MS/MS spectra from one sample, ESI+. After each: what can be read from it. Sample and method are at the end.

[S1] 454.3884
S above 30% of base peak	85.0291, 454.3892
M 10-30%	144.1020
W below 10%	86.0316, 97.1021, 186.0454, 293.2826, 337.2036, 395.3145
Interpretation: Level 3: CAR 20:1 | C27H51NO4 | [M+H]+. Retention time: 7.6 min.
Fragment ions: 454.3892 C27H52NO4+ (precursor) | 144.1020 C7H14NO2+ | 97.1021 C7H13+ | 85.0291 C4H5O2+

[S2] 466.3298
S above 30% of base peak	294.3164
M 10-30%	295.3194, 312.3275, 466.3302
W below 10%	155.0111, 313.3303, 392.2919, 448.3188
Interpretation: C23H49NO6P+; most likely C23H48NO6P as [M+H]+. No structure assigned. Likely class: Glycerophospholipids. Estimated probability 0.98. Retention time: 7.2 min.
Ranked candidates for C23H48NO6P [M+H]+: 9% CCCCCCCCC=CCCCCCCCCNCCOP(=O)(O)OCC(O)CO (in silico) | 91% other
Fragment ions: 466.3302 C23H49NO6P+ (precursor) | 448.3188 C23H47NO5P+ loss of H2O | 312.3275 C20H42NO+ | 294.3164 C20H40N+ | 155.0111 C3H8O5P+

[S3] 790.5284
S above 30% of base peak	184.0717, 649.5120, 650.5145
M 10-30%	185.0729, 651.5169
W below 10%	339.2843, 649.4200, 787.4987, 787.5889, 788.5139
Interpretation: Unassigned. Retention time: 10.5 min.

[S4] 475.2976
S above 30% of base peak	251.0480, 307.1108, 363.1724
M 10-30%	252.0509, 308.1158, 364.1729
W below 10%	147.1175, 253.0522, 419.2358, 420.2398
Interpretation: C28H44O4P+; most likely C28H43O4P as [M+H]+. No structure assigned. Estimated probability 0.90. Retention time: 7.8 min.
Ranked candidates for C28H43O4P [M+H]+: 30% bis(2,4-ditert-butylphenyl) hydrogen phosphate, CC(C)(C)c1ccc(OP(=O)(O)Oc2ccc(C(C)(C)C)cc2C(C)(C)C)c(C(C)(C)C)c1 | 7% bis(2,6-ditert-butylphenyl) hydrogen phosphate, CC(C)(C)c1cccc(C(C)(C)C)c1OP(=O)(O)Oc1c(C(C)(C)C)cccc1C(C)(C)C | 4% CC(C)(C)CC(C)(C)c1ccc(OP(=O)(O)Oc2ccc(C(C)(C)CC(C)(C)C)cc2)cc1 | 3% bis(3,5-ditert-butylphenyl) hydrogen phosphate, CC(C)(C)c1cc(OP(=O)(O)Oc2cc(C(C)(C)C)cc(C(C)(C)C)c2)cc(C(C)(C)C)c1 | 56% other
Fragment ions: 419.2358 C24H36O4P+ loss of C4H8 | 363.1724 C20H28O4P+ | 307.1108 C16H20O4P+ | 251.0480 C12H12O4P+ | 147.1175 C11H15+

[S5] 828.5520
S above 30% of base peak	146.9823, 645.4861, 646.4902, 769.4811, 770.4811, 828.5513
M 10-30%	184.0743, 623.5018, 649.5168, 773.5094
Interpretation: Ion formula C46H80NNaO8P+; adduct and structure open. Likely class: Glycerophospholipids. Estimated probability 0.98. Retention time: 12.2 min.
Fragment ions: 828.5513 C46H80NNaO8P+ (precursor) | 773.5094 C43H75NaO8P+ loss of C3H5N | 769.4811 C43H71NaO8P+ loss of C3H9N | 146.9823 C2H5NaO4P+

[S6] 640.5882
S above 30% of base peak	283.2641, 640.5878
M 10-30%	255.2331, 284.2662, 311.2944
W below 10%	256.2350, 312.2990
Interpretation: Ion formula probably C39H78NO5+. Retention time: 12.0 min.
Fragment ions: 640.5878 C39H78NO5+ (precursor) | 311.2944 C20H39O2+ | 283.2641 C18H35O2+ | 255.2331 C16H31O2+

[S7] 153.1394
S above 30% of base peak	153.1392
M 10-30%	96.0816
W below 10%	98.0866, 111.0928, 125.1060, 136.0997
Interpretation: Ion formula C9H17N2+; adduct and structure open. Likely class: Azepanes. Estimated probability 1.00. Retention time: 12.2 min.
Fragment ions: 153.1392 C9H17N2+ (precursor) | 111.0928 C6H11N2+ loss of C3H6 | 96.0816 C6H10N+ loss of C3H7N

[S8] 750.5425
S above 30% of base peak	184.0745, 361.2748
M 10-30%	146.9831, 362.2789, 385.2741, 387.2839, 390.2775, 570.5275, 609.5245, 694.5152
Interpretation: Ion formula C43H77NO7P+; adduct and structure open. Likely class: Glycerophospholipids. Estimated probability 0.99. Retention time: 8.1 min.
Fragment ions: 570.5275 C38H68NO2+ | 390.2775 C20H41NO4P+ | 361.2748 C23H37O3+

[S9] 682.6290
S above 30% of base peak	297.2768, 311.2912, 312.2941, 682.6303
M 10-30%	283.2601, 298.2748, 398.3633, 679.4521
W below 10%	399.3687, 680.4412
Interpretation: Unknown. Retention time: 9.6 min.

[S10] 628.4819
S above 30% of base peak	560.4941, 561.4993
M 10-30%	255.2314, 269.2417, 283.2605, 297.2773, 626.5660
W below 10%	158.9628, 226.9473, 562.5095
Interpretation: Not annotated. Retention time: 10.9 min.

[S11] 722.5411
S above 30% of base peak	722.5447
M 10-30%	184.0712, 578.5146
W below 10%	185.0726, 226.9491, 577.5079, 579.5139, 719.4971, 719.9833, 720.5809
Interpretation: Unassigned. Retention time: 9.9 min.

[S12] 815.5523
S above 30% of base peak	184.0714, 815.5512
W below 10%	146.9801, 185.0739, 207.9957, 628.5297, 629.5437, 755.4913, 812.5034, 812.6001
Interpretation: No confident match or formula. Retention time: 9.7 min.

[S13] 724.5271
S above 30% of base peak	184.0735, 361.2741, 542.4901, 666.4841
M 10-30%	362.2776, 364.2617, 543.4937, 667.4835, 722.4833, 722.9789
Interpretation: Ion formula C41H75NO7P+; adduct and structure open. Likely class: Glycerophospholipids. Estimated probability 0.99. Retention time: 8.1 min.
Fragment ions: 364.2617 C18H39NO4P+ | 361.2741 C23H37O3+

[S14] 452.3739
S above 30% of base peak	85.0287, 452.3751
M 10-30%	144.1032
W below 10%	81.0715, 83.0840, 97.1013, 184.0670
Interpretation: Ion formula C27H50NO4+; adduct and structure open. Likely class: Fatty Acyls. Estimated probability 1.00. Retention time: 7.1 min.
Fragment ions: 452.3751 C27H50NO4+ (precursor) | 144.1032 C7H14NO2+ | 97.1013 C7H13+ | 85.0287 C4H5O2+

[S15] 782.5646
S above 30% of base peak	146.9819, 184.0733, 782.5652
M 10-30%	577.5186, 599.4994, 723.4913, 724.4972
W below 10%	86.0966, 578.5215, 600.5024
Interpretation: Ion formula C42H82NNaO8P+; adduct and structure open. Likely class: Glycerophospholipids. Estimated probability 0.97. Retention time: 8.5 min.
Fragment ions: 782.5652 C42H82NNaO8P+ (precursor) | 146.9819 C2H5NaO4P+ | 86.0966 C5H12N+

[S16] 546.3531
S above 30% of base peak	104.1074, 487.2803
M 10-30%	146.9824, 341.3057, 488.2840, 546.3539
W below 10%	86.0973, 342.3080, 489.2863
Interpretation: [M+Na]+ of LPC 18:0, C26H54NO7P; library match, given at the level the spectrum supports. Retention time: 7.0 min.
Fragment ions: 546.3539 C26H54NNaO7P+ (precursor) | 487.2803 C23H45NaO7P+ loss of C3H9N | 341.3057 C21H41O3+ | 146.9824 C2H5NaO4P+ | 104.1074 C5H14NO+ | 86.0973 C5H12N+

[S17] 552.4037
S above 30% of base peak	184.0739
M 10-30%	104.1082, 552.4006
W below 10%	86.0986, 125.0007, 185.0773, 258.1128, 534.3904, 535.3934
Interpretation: Level 3: LPC 20:0 | C28H58NO7P | [M+H]+. Retention time: 7.7 min.
Fragment ions: 552.4006 C28H59NO7P+ (precursor) | 125.0007 C2H6O4P+ | 104.1082 C5H14NO+

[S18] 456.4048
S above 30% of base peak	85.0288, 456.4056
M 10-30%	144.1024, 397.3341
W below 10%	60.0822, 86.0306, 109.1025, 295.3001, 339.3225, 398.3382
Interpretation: Lipid: CAR 20:0 (C27H53NO4, [M+H]+). Retention time: 8.1 min.
Fragment ions: 456.4056 C27H54NO4+ (precursor) | 397.3341 C24H45O4+ loss of C3H9N | 295.3001 C20H39O+ | 144.1024 C7H14NO2+ | 109.1025 C8H13+ | 85.0288 C4H5O2+

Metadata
Species: Mus musculus
Mass spectrometer: impact
Preparation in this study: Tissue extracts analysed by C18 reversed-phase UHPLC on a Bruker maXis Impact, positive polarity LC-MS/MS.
Material: uterus
Method: C18 RP-UHPLC positive maXis Impact
